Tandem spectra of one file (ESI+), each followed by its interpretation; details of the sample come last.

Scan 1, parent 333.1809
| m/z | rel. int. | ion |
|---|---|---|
| 132.0444 | 6 | C8H6NO+ |
| 134.0603 | 5 | C8H8NO+ loss of C10H17NO3 |
| 160.0393 | 3 |  |
| 175.0508 | 11 | C9H7N2O2+ loss of C9H18O2 |
| 176.0348 | 29 | C9H6NO3+ loss of C9H19NO |
| 244.1690 | 5 |  |
| 303.1749 | 3 |  |
| 315.1704 | 8 | C18H23N2O3+ loss of H2O |
| 316.1550 | 100 | C18H22NO4+ loss of NH3 |
| 333.1829 | 22 | C18H25N2O4+ (precursor) |
Result: C18H25N2O4+; most likely C18H24N2O4 as [M+H]+. No structure assigned. RT 16.2 min.

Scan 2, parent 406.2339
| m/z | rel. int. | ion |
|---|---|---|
| 55.0548 | 7 | C4H7+ |
| 72.0810 | 100 | C4H10N+ |
| 120.0813 | 43 | C8H10N+ |
| 211.2537 | 6 |  |
| 217.1548 | 40 | C10H21N2O3+ loss of C11H11NO2 |
| 275.1006 | 5 |  |
| 289.1550 | 33 | C16H21N2O3+ loss of C5H11NO2 |
| 317.3555 | 6 |  |
| 406.2325 | 6 | C21H32N3O5+ (precursor) |
Result: C21H32N3O5+; most likely C21H31N3O5 as [M+H]+. No structure assigned. RT 16.1 min.
Chance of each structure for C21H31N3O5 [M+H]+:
- CC(=O)NC(Cc1ccccc1)C(=O)NC(C(=O)NC(C(=O)O)C(C)C)C(C)C (in silico) 0.21
- not listed 0.79

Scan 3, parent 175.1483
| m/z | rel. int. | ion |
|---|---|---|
| 91.0544 | 11 | C7H7+ loss of C6H12 |
| 105.0700 | 11 | C8H9+ loss of C5H10 |
| 117.0700 | 8 | C9H9+ loss of C4H10 |
| 119.0858 | 69 | C9H11+ loss of C4H8 |
| 131.0858 | 9 | C10H11+ loss of C3H8 |
| 133.1015 | 11 | C10H13+ loss of C3H6 |
| 145.1016 | 8 | C11H13+ loss of C2H6 |
| 147.1171 | 43 | C11H15+ loss of C2H4 |
| 173.1328 | 8 |  |
| 175.1484 | 100 | C13H19+ (precursor) |
Result: Ion formula C13H19+; adduct and structure open. RT 17.2 min.
Chance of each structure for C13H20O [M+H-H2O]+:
- 2,5,5-trimethyl-1,3,6,7-tetrahydronaphthalen-2-ol, CC1(O)CC=C2C(=CCCC2(C)C)C1 0.12
- CC1=CC2=CC(O)CC(C)(C)C2CC1 (in silico) 0.03
- not listed 0.85

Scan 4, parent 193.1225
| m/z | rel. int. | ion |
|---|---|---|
| 79.0545 | 83 | C6H7+ loss of C6H10O2 |
| 107.0858 | 89 | C8H11+ loss of C4H6O2 |
| 117.0699 | 36 | C9H9+ loss of C3H8O2 |
| 119.0860 | 27 | C9H11+ loss of C3H6O2 |
| 135.1172 | 49 | C10H15+ loss of C2H2O2 |
| 145.1010 | 22 | C11H13+ loss of CH4O2 |
| 147.1171 | 19 | C11H15+ loss of CH2O2 |
| 163.1120 | 74 | C11H15O+ loss of CH2O |
| 175.1489 | 25 |  |
| 193.1225 | 100 | C12H17O2+ (precursor) |
Result: Ion formula C12H17O2+; adduct and structure open. RT 16.8 min.

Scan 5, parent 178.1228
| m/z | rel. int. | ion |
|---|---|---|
| 58.0656 | 20 | C3H8N+ loss of C8H8O |
| 59.0733 | 1 |  |
| 91.0544 | 51 | C7H7+ loss of C4H9NO |
| 113.9641 | 1 |  |
| 119.0494 | 43 | C8H7O+ loss of C3H9N |
| 178.1229 | 100 | C11H16NO+ (precursor) |
Result: Ion formula C11H16NO+; adduct and structure open. RT 4.2 min.
Chance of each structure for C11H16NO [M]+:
- (3-formylphenyl)methyl-trimethylazanium, C[N+](C)(C)Cc1cccc(C=O)c1 0.34
- (2-formylphenyl)methyl-trimethylazanium, C[N+](C)(C)Cc1ccccc1C=O 0.27
- trimethyl(phenacyl)azanium, C[N+](C)(C)CC(=O)c1ccccc1 0.16
- (4-formylphenyl)methyl-trimethylazanium, C[N+](C)(C)Cc1ccc(C=O)cc1 0.04
- not listed 0.19

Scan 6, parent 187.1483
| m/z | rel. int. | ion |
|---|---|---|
| 88.0217 | 11 |  |
| 118.9674 | 9 |  |
| 119.9753 | 7 |  |
| 129.0705 | 4 | C10H9+ loss of C4H10 |
| 131.0857 | 35 | C10H11+ loss of C4H8 |
| 143.0859 | 13 | C11H11+ loss of C3H8 |
| 145.1018 | 2 | C11H13+ loss of C3H6 |
| 158.1092 | 7 | C12H14+• |
| 159.1172 | 48 | C12H15+ loss of C2H4 |
| 187.1485 | 100 | C14H19+ (precursor) |
Result: Ion formula C14H19+; adduct and structure open. RT 17.2 min.

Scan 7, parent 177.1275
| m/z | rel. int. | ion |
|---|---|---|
| 91.0543 | 13 | C7H7+ loss of C5H10O |
| 105.0702 | 13 | C8H9+ loss of C4H8O |
| 117.0700 | 6 | C9H9+ loss of C3H8O |
| 119.0856 | 19 | C9H11+ loss of C3H6O |
| 128.0617 | 5 |  |
| 129.0702 | 29 | C10H9+ loss of C2H8O |
| 131.0857 | 24 | C10H11+ loss of C2H6O |
| 144.0934 | 28 | C11H12+• |
| 159.1170 | 100 | C12H15+ loss of H2O |
| 177.1275 | 17 | C12H17O+ (precursor) |
Result: C12H17O+; most likely C12H16O as [M+H]+. No structure assigned. RT 17.1 min.

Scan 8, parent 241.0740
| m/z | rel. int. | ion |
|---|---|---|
| 91.0543 | 2 |  |
| 118.0653 | 15 | C8H8N+ loss of C3H6ClNO2 |
| 119.0732 | 30 | C8H9N+• |
| 137.0155 | 4 |  |
| 141.0105 | 4 |  |
| 154.0420 | 100 | C8H9ClN+ loss of C3H5NO2 |
| 165.0103 | 2 |  |
| 183.0211 | 6 | C9H8ClO2+ loss of C2H6N2 |
| 200.0476 | 65 | C9H11ClNO2+ loss of C2H3N |
Result: Ion formula C11H14ClN2O2+; adduct and structure open. Class: Carboxylic acids and derivatives. RT 6.8 min.

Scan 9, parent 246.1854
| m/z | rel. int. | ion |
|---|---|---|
| 93.0700 | 29 | C7H9+ loss of C9H15NO |
| 119.0853 | 3 |  |
| 121.1015 | 22 | C9H13+ loss of C7H11NO |
| 131.0857 | 17 | C10H11+ loss of C6H13NO |
| 143.0858 | 3 |  |
| 149.1328 | 27 | C11H17+ loss of C5H7NO |
| 159.1172 | 10 | C12H15+ loss of C4H9NO |
| 177.1633 | 8 | C13H21+ loss of C3H3NO |
| 187.1482 | 18 | C14H19+ loss of C2H5NO |
| 205.1590 | 100 | C14H21O+ loss of C2H3N |
Result: Ion formula C16H24NO+; adduct and structure open. RT 17.2 min.

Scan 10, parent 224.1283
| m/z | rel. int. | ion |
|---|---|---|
| 79.0545 | 7 | C6H7+ loss of C6H11NO3 |
| 91.0544 | 20 | C7H7+ loss of C5H11NO3 |
| 93.0702 | 41 | C7H9+ loss of C5H9NO3 |
| 121.0646 | 7 | C8H9O+ loss of C4H9NO2 |
| 145.8147 | 5 |  |
| 165.0549 | 11 | C9H9O3+ loss of C3H9N |
| 191.2381 | 5 |  |
| 195.0766 | 5 |  |
| 203.8186 | 5 |  |
| 224.1286 | 100 | C12H18NO3+ (precursor) |
Result: Ion formula C12H18NO3+; adduct and structure open. RT 2.2 min.
Chance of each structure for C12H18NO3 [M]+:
- tyrosine betaine, C[N+](C)(C)C(Cc1ccc(O)cc1)C(=O)O 0.10
- C[N+](C)(C)CC(OC(=O)O)c1ccccc1 (in silico) 0.05
- not listed 0.85

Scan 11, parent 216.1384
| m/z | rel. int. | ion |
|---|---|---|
| 142.0658 | 1 |  |
| 170.0964 | 13 | C12H12N+ loss of C2H6O |
| 171.1046 | 1 |  |
| 172.0759 | 2 | C11H10NO+ loss of C3H8 |
| 175.0758 | 1 |  |
| 184.1124 | 35 | C13H14N+ loss of CH4O |
| 198.1277 | 3 | C14H16N+ loss of H2O |
| 199.1359 | 11 | C14H17N+• |
| 201.1152 | 3 |  |
| 216.1386 | 100 | C14H18NO+ (precursor) |
Result: C14H18NO+; most likely C14H17NO as [M+H]+. No structure assigned. Class: Quinolines and derivatives. RT 16.7 min.

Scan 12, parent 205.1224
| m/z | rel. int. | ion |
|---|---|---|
| 91.0546 | 39 | C7H7+ loss of C6H10O2 |
| 105.0702 | 65 | C8H9+ loss of C5H8O2 |
| 119.0857 | 31 | C9H11+ loss of C4H6O2 |
| 131.0858 | 53 | C10H11+ loss of C3H6O2 |
| 133.1014 | 77 | C10H13+ loss of C3H4O2 |
| 159.0804 | 43 | C11H11O+ loss of C2H6O |
| 159.1170 | 65 | C12H15+ loss of CH2O2 |
| 177.0912 | 40 | C11H13O2+ loss of C2H4 |
| 187.1121 | 27 | C13H15O+ loss of H2O |
| 205.1225 | 100 | C13H17O2+ (precursor) |
Result: Ion formula C13H17O2+; adduct and structure open. RT 16.7 min.

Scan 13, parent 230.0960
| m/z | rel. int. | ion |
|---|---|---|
| 60.0812 | 40 | C3H10N+ protonated trimethylamine |
| 67.0420 | 6 |  |
| 68.0497 | 11 | C4H6N+ loss of C5H10N2O2S |
| 69.0576 | 19 |  |
| 100.0216 | 12 | C4H6NS+ loss of C5H10N2O2 |
| 100.0757 | 16 |  |
| 127.0327 | 100 | C5H7N2S+ loss of C4H9NO2 |
| 144.1023 | 4 |  |
| 186.1063 | 95 | C8H16N3S+ loss of CO2 |
| 230.0963 | 78 | C9H16N3O2S+ (precursor) |
Result: Ergothioneine, C9H15N3O2S, [M+H]+, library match (level 2). SMILES C[N+](C)(C)C(Cc1c[nH]c(=S)[nH]1)C(=O)[O-]. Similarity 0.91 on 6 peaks. RT 1.5 min.

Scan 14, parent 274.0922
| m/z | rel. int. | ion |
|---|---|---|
| 84.0447 | 51 | C4H6NO+ loss of C7H10O6 |
| 97.0286 | 78 | C5H5O2+ loss of C6H11NO5 |
| 114.0552 | 18 | C5H8NO2+ loss of C6H8O5 |
| 130.0501 | 85 | C5H8NO3+ loss of C6H8O4 |
| 164.0701 | 8 | C9H10NO2+ loss of C2H6O5 |
| 192.0660 | 8 | C10H10NO3+ loss of CH6O4 |
| 226.0713 | 47 | C10H12NO5+ loss of CH4O2 |
| 238.0713 | 100 | C11H12NO5+ loss of 2 H2O |
| 256.0818 | 65 | C11H14NO6+ loss of H2O |
| 274.0924 | 39 | C11H16NO7+ (precursor) |
Result: Ion formula C11H16NO7+; adduct and structure open. RT 2.5 min.
Chance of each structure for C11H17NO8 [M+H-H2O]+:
- N-Fructosyl pyroglutamate, O=C(O)C1CCC(=O)N1CC1(O)OC(CO)C(O)C1O 0.12
- O=C(O)C1CCC(=O)N1CC1(O)OCC(O)C(O)C1O 0.07
- O=C(CN1C(=O)CCC1C(=O)O)C(O)C(O)C(O)CO 0.04
- not listed 0.77

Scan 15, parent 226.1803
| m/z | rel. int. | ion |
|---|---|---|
| 55.0547 | 17 | C4H7+ loss of C9H17NO2 |
| 69.0701 | 15 | C5H9+ loss of C8H15NO2 |
| 81.0700 | 13 | C6H9+ loss of C7H15NO2 |
| 83.0857 | 13 | C6H11+ loss of C7H13NO2 |
| 95.0857 | 6 | C7H11+ loss of C6H13NO2 |
| 107.0859 | 5 | C8H11+ loss of C5H13NO2 |
| 163.1485 | 18 | C12H19+ loss of CH5NO2 |
| 180.1749 | 32 | C12H22N+ loss of CH2O2 |
| 181.1594 | 6 | C12H21O+ loss of CH3NO |
| 226.1806 | 100 | C13H24NO2+ (precursor) |
Result: Ion formula C13H24NO2+; adduct and structure open. RT 16.3 min.

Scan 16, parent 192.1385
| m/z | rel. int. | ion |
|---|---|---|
| 58.0291 | 5 | C2H4NO+ loss of C10H14 |
| 86.9929 | 3 |  |
| 100.0245 | 5 |  |
| 105.0036 | 3 |  |
| 105.0701 | 3 | C8H9+ loss of C4H9NO |
| 119.0496 | 9 | C8H7O+ loss of C4H11N |
| 128.0193 | 12 |  |
| 146.0302 | 3 |  |
| 150.1279 | 13 | C10H16N+ loss of C2H2O |
| 192.1386 | 100 | C12H18NO+ (precursor) |
Result: C12H18NO+; most likely C12H17NO as [M+H]+. No structure assigned. RT 16.8 min.
Chance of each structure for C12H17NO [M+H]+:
- 3-methyl-3-azatetracyclo[5.4.1.02,6.08,11]dodecan-4-one, CN1C(=O)CC2C3CC(C4CCC34)C21 0.06
- N-(2,6-Diethylphenyl)acetamide, CCc1cccc(CC)c1NC(C)=O 0.04
- DEET, CCN(CC)C(=O)c1cccc(C)c1 0.03
- not listed 0.87

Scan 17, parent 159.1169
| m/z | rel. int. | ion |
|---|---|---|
| 91.0544 | 32 | C7H7+ loss of C5H8 |
| 105.0701 | 23 | C8H9+ loss of C4H6 |
| 117.0700 | 18 | C9H9+ loss of C3H6 |
| 117.9596 | 14 |  |
| 119.0857 | 39 | C9H11+ loss of C3H4 |
| 128.0620 | 13 |  |
| 129.0700 | 82 | C10H9+ loss of C2H6 |
| 131.0857 | 62 | C10H11+ loss of C2H4 |
| 144.0936 | 81 | C11H12+• |
| 159.1171 | 100 | C12H15+ (precursor) |
Result: Ion formula C12H15+; adduct and structure open. RT 17.1 min.

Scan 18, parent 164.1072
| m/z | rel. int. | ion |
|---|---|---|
| 62.8840 | 3 |  |
| 82.0140 | 3 |  |
| 100.0243 | 15 |  |
| 117.0576 | 18 | C8H7N+• |
| 118.0651 | 27 | C8H8N+ loss of C2H6O |
| 122.0966 | 18 | C8H12N+ loss of C2H2O |
| 146.0967 | 100 | C10H12N+ loss of H2O |
| 164.1074 | 82 | C10H14NO+ (precursor) |
Result: C10H14NO+; most likely C10H13NO as [M+H]+. No structure assigned. RT 17.0 min.

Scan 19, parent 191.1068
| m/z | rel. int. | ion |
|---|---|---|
| 91.0544 | 37 | C7H7+ loss of C5H8O2 |
| 105.0702 | 32 | C8H9+ loss of C4H6O2 |
| 117.0701 | 33 | C9H9+ loss of C3H6O2 |
| 119.0858 | 100 | C9H11+ loss of C3H4O2 |
| 130.0780 | 15 | C10H10+• |
| 131.0856 | 9 | C10H11+ loss of C2H4O2 |
| 145.1014 | 31 | C11H13+ loss of CH2O2 |
| 147.1167 | 17 | C11H15+ loss of CO2 |
| 173.0964 | 75 | C12H13O+ loss of H2O |
| 191.1069 | 99 | C12H15O2+ (precursor) |
Result: C12H15O2+; most likely C12H14O2 as [M+H]+. No structure assigned. RT 17.2 min.

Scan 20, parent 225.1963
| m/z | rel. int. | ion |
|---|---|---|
| 55.0547 | 6 | C4H7+ loss of C9H18N2O |
| 61.0401 | 14 |  |
| 83.0858 | 11 | C6H11+ loss of C7H14N2O |
| 100.1124 | 14 | C6H14N+ loss of C7H11NO |
| 105.0344 | 1 |  |
| 105.0703 | 1 |  |
| 143.1182 | 5 | C7H15N2O+ loss of C6H10 |
| 225.1965 | 100 | C13H25N2O+ (precursor) |
Result: Dicyclohexylurea, C13H24N2O, [M+H]+, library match (level 2). SMILES N(C(=O)NC1CCCCC1)C1CCCCC1. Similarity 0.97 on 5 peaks. RT 17.0 min.

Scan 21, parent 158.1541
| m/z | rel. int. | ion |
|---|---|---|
| 57.0704 | 20 | C4H9+ loss of C5H11NO |
| 72.0810 | 1 |  |
| 102.0916 | 33 | C5H12NO+ loss of C4H8 |
| 116.1070 | 1 |  |
| 158.1543 | 100 | C9H20NO+ (precursor) |
Result: C9H20NO+; most likely C9H19NO as [M+H]+. No structure assigned. RT 17.0 min.

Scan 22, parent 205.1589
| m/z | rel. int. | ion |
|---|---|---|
| 91.0545 | 16 | C7H7+ loss of C7H14O |
| 93.0699 | 15 | C7H9+ loss of C7H12O |
| 105.0701 | 20 | C8H9+ loss of C6H12O |
| 131.0858 | 35 | C10H11+ loss of C4H10O |
| 133.1017 | 19 | C10H13+ loss of C4H8O |
| 145.1013 | 45 | C11H13+ loss of C3H8O |
| 159.1171 | 20 | C12H15+ loss of C2H6O |
| 163.1125 | 17 | C11H15O+ loss of C3H6 |
| 187.1484 | 100 | C14H19+ loss of H2O |
| 205.1593 | 17 | C14H21O+ (precursor) |
Result: Ion formula C14H21O+; adduct and structure open. RT 17.0 min.
Chance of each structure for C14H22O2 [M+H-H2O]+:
- 1-[3-(2-hydroxy-2-methylpropyl)phenyl]-2-methylpropan-2-ol, CC(C)(O)Cc1cccc(CC(C)(C)O)c1 0.06
- 1-[4-(2-hydroxy-2-methylpropyl)phenyl]-2-methylpropan-2-ol, CC(C)(O)Cc1ccc(CC(C)(C)O)cc1 0.04
- 1-[4-(1-hydroxy-2-methylpropyl)phenyl]-2-methylpropan-1-ol, CC(C)C(O)c1ccc(C(O)C(C)C)cc1 0.03
- not listed 0.87

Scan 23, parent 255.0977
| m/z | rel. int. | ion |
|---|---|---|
| 119.0733 | 27 | C8H9N+• |
| 130.0653 | 18 | C9H8N+ loss of C2H7NO5 |
| 131.0731 | 41 | C9H9N+• |
| 132.0570 | 13 | C9H8O+• |
| 165.0662 | 87 | C8H9N2O2+ loss of C3H6O3 |
| 173.0835 | 17 |  |
| 177.0664 | 20 | C9H9N2O2+ loss of C2H6O3 |
| 195.0767 | 51 | C9H11N2O3+ loss of C2H4O2 |
| 207.0773 | 20 | C10H11N2O3+ loss of CH4O2 |
| 237.0873 | 100 | C11H13N2O4+ loss of H2O |
Result: Ion formula C11H15N2O5+; adduct and structure open. RT 7.3 min.

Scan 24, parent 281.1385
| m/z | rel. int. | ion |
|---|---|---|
| 57.0339 | 8 | C3H5O+ |
| 69.0338 | 43 | C4H5O+ |
| 81.0336 | 8 | C5H5O+ |
| 85.0287 | 10 | C4H5O2+ loss of C11H16O3 |
| 91.0544 | 12 | C7H7+ loss of C8H14O5 |
| 107.0857 | 48 | C8H11+ loss of C7H10O5 |
| 119.0859 | 10 | C9H11+ loss of C6H10O5 |
| 129.0549 | 14 | C6H9O3+ loss of C9H12O2 |
| 135.0807 | 100 | C9H11O+ loss of C6H10O4 |
| 147.0652 | 14 | C6H11O4+ loss of C9H10O |
Result: Ion formula C15H21O5+; adduct and structure open. RT 17.4 min.
Chance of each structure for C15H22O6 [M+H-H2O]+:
- Cc1ccc(C2OC(CO)C(O)C(C(O)CO)O2)cc1C 0.27
- Cc1ccc(C2OCC(O)C(C(O)C(O)CO)O2)cc1C 0.09
- Cc1ccc(C2OCC(O)C(C(O)C(O)CO)O2)c(C)c1 0.07
- not listed 0.57

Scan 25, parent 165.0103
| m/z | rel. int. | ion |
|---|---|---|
| 102.0466 | 27 | C8H6+• |
| 129.0449 | 11 |  |
| 137.0155 | 100 | C8H6Cl+ loss of CO |
| 141.9779 | 7 |  |
| 165.0102 | 7 | C9H6ClO+ (precursor) |
Result: Ion formula C9H6ClO+; adduct and structure open. RT 6.7 min.

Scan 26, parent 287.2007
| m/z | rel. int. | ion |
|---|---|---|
| 85.1015 | 3 |  |
| 119.0860 | 3 |  |
| 129.0704 | 3 |  |
| 142.0779 | 50 | C11H10+• |
| 145.1017 | 6 | C11H13+ loss of C8H14O2 |
| 157.1015 | 100 | C12H13+ loss of C7H14O2 |
| 159.1165 | 19 | C12H15+ loss of C7H12O2 |
| 203.1070 | 84 | C13H15O2+ loss of C6H12 |
| 241.1956 | 10 | C18H25+ loss of CH2O2 |
| 287.2021 | 39 | C19H27O2+ (precursor) |
Result: Ion formula C19H27O2+; adduct and structure open. RT 17.4 min.

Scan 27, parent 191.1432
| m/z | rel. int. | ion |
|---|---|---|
| 91.0544 | 15 | C7H7+ loss of C6H12O |
| 105.0700 | 13 | C8H9+ loss of C5H10O |
| 117.0699 | 10 | C9H9+ loss of C4H10O |
| 119.0856 | 16 | C9H11+ loss of C4H8O |
| 129.0700 | 27 | C10H9+ loss of C3H10O |
| 131.0858 | 36 | C10H11+ loss of C3H8O |
| 144.0936 | 27 | C11H12+• |
| 149.0965 | 9 | C10H13O+ loss of C3H6 |
| 159.1171 | 100 | C12H15+ loss of CH4O |
| 191.1431 | 30 | C13H19O+ (precursor) |
Result: Ion formula C13H19O+; adduct and structure open. RT 17.0 min.

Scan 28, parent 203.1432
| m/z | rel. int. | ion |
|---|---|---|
| 105.0700 | 7 | C8H9+ loss of C6H10O |
| 119.0858 | 29 | C9H11+ loss of C5H8O |
| 133.1018 | 6 | C10H13+ loss of C4H6O |
| 145.1017 | 8 | C11H13+ loss of C3H6O |
| 147.1171 | 12 | C11H15+ loss of C3H4O |
| 174.1040 | 8 | C12H14O+• |
| 175.1127 | 6 | C12H15O+ loss of C2H4 |
| 175.1485 | 7 | C13H19+ loss of CO |
| 185.1326 | 7 | C14H17+ loss of H2O |
| 203.1434 | 100 | C14H19O+ (precursor) |
Result: Ion formula C14H19O+; adduct and structure open. RT 17.3 min.

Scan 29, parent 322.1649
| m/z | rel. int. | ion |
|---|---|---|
| 91.0546 | 4 | C7H7+ |
| 93.0701 | 4 | C7H9+ |
| 121.0649 | 5 | C8H9O+ |
| 149.0599 | 12 | C9H9O2+ loss of C8H15NO3 |
| 191.0706 | 22 | C11H11O3+ loss of C6H13NO2 |
| 233.1175 | 100 | C14H17O3+ loss of C3H7NO2 |
| 322.1610 | 2 |  |
Result: Best ion formula, uncertain: C17H24NO5+. RT 16.7 min.

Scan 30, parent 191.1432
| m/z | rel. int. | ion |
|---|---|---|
| 91.0544 | 19 | C7H7+ loss of C6H12O |
| 105.0703 | 34 | C8H9+ loss of C5H10O |
| 119.0859 | 17 | C9H11+ loss of C4H8O |
| 131.0858 | 89 | C10H11+ loss of C3H8O |
| 133.1015 | 63 | C10H13+ loss of C3H6O |
| 143.0858 | 18 | C11H11+ loss of C2H8O |
| 145.1016 | 35 | C11H13+ loss of C2H6O |
| 161.1325 | 18 | C12H17+ loss of CH2O |
| 173.1328 | 100 | C13H17+ loss of H2O |
| 191.1431 | 26 | C13H19O+ (precursor) |
Result: Ion formula C13H19O+; adduct and structure open. RT 16.6 min.

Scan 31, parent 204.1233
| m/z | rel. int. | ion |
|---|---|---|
| 60.0811 | 15 | C3H10N+ loss of C6H8O4 |
| 85.0286 | 100 | C4H5O2+ loss of C5H13NO2 |
| 138.0552 | 12 | C7H8NO2+ loss of C2H10O2 |
| 144.0656 | 4 |  |
| 144.1022 | 4 |  |
| 145.0497 | 15 | C6H9O4+ loss of C3H9N |
| 168.0654 | 2 |  |
| 204.1228 | 70 | C9H18NO4+ (precursor) |
Result: Ion formula C9H18NO4+; adduct and structure open. Class: Fatty Acyls. RT 1.5 min.

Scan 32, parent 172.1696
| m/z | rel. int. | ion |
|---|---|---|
| 60.0448 | 34 | C2H6NO+ loss of C8H16 |
| 84.9459 | 5 |  |
| 116.1070 | 28 | C6H14NO+ loss of C4H8 |
| 130.1591 | 25 | C8H20N+ loss of C2H2O |
| 172.1698 | 100 | C10H22NO+ (precursor) |
Result: C10H22NO+; most likely C10H21NO as [M+H]+. No structure assigned. Class: Carboxylic acids and derivatives. RT 17.1 min.
Chance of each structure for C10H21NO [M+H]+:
- N,N-Dibutylacetamide, CCCCN(CCCC)C(C)=O 0.13
- not listed 0.87

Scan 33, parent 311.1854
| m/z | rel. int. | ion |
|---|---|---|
| 55.0184 | 8 | C3H3O+ |
| 57.0704 | 28 | C4H9+ |
| 111.0443 | 27 | C6H7O2+ |
| 167.1068 | 7 | C10H15O2+ loss of C7H12O3 |
| 209.1177 | 22 | C12H17O3+ loss of C5H10O2 |
| 237.1122 | 75 | C13H17O4+ loss of C4H10O |
| 255.1234 | 33 | C13H19O5+ loss of C4H8 |
| 265.1798 | 15 | C16H25O3+ loss of CH2O2 |
| 293.1753 | 100 | C17H25O4+ loss of H2O |
| 311.1865 | 86 | C17H27O5+ (precursor) |
Result: C17H27O5+; most likely C17H26O5 as [M+H]+. No structure assigned. RT 17.3 min.

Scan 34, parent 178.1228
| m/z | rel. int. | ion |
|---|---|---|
| 56.9425 | 1 |  |
| 58.0656 | 21 | C3H8N+ loss of C8H8O |
| 88.0217 | 1 |  |
| 91.0544 | 52 | C7H7+ loss of C4H9NO |
| 113.9640 | 5 |  |
| 119.0494 | 43 | C8H7O+ loss of C3H9N |
| 131.9743 | 3 |  |
| 141.9586 | 1 |  |
| 159.9695 | 2 |  |
| 178.1229 | 100 | C11H16NO+ (precursor) |
Result: Ion formula C11H16NO+; adduct and structure open. RT 3.1 min.
Chance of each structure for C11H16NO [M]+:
- (3-formylphenyl)methyl-trimethylazanium, C[N+](C)(C)Cc1cccc(C=O)c1 0.34
- (2-formylphenyl)methyl-trimethylazanium, C[N+](C)(C)Cc1ccccc1C=O 0.27
- trimethyl(phenacyl)azanium, C[N+](C)(C)CC(=O)c1ccccc1 0.16
- (4-formylphenyl)methyl-trimethylazanium, C[N+](C)(C)Cc1ccc(C=O)cc1 0.04
- not listed 0.19

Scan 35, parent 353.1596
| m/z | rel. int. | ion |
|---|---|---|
| 85.0286 | 11 | C4H5O2+ |
| 139.0388 | 11 | C7H7O3+ |
| 165.0547 | 24 | C9H9O3+ loss of C9H16O4 |
| 221.0448 | 41 | C11H9O5+ loss of C7H16O2 |
| 271.1330 | 36 | C17H19O3+ loss of CH6O4 |
| 289.1446 | 77 | C17H21O4+ loss of CH2O2 + H2O |
| 299.1286 | 9 | C18H19O4+ loss of 3 H2O |
| 317.1389 | 71 | C18H21O5+ loss of 2 H2O |
| 335.1492 | 100 | C18H23O6+ loss of H2O |
| 353.1596 | 97 | C18H25O7+ (precursor) |
Result: C18H25O7+; most likely C18H24O7 as [M+H]+. No structure assigned. RT 15.8 min.

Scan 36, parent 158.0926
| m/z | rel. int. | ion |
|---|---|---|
| 54.9474 | 2 |  |
| 70.0654 | 33 | C4H8N+ loss of C2H4N2O2 |
| 88.9525 | 2 |  |
| 97.0081 | 2 |  |
| 111.9683 | 7 |  |
| 112.0872 | 50 | C5H10N3+ loss of CH2O2 |
| 125.0027 | 8 |  |
| 129.9788 | 2 |  |
| 141.0659 | 2 |  |
| 158.0927 | 100 | C6H12N3O2+ (precursor) |
Result: C6H12N3O2+; most likely C6H11N3O2 as [M+H]+. No structure assigned. RT 2.5 min.
Chance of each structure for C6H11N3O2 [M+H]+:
- 2-amino-5-(cyanoamino)pentanoic acid, N#CNCCCC(N)C(=O)O 0.20
- NC1=NCCCC(C(=O)O)N1 0.20
- 2-amino-2-(propyliminomethylimino)acetic acid, CCCN=CN=C(N)C(=O)O 0.04
- not listed 0.56

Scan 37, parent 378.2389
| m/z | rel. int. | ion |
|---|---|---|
| 72.0810 | 30 | C4H10N+ |
| 86.0966 | 30 | C5H12N+ |
| 103.0544 | 10 | C8H7+ |
| 120.0810 | 100 | C8H10N+ |
| 219.1494 | 38 | C13H19N2O+ loss of C7H13NO3 |
| 231.1706 | 8 | C11H23N2O3+ loss of C9H9NO |
| 233.1653 | 28 | C14H21N2O+ loss of C6H11NO3 |
| 247.1444 | 42 | C14H19N2O2+ loss of C6H13NO2 |
| 261.1597 | 19 | C15H21N2O2+ loss of C5H11NO2 |
| 378.2383 | 20 | C20H32N3O4+ (precursor) |
Result: Level 4: C20H31N3O4 | [M+H]+. RT 15.6 min.

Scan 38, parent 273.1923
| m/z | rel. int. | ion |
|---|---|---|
| 70.0655 | 11 | C4H8N+ |
| 112.0875 | 2 |  |
| 130.0980 | 16 | C5H12N3O+ loss of C7H13NO2 |
| 144.1022 | 100 | C7H14NO2+ loss of C5H11N3O |
| 273.1920 | 8 | C12H25N4O3+ (precursor) |
Result: Ion formula C12H25N4O3+; adduct and structure open. RT 1.5 min.

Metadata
Species: Camellia sinensis
MS platform: Thermo Q-Exactive Focus
Material: dark tea leaves
Data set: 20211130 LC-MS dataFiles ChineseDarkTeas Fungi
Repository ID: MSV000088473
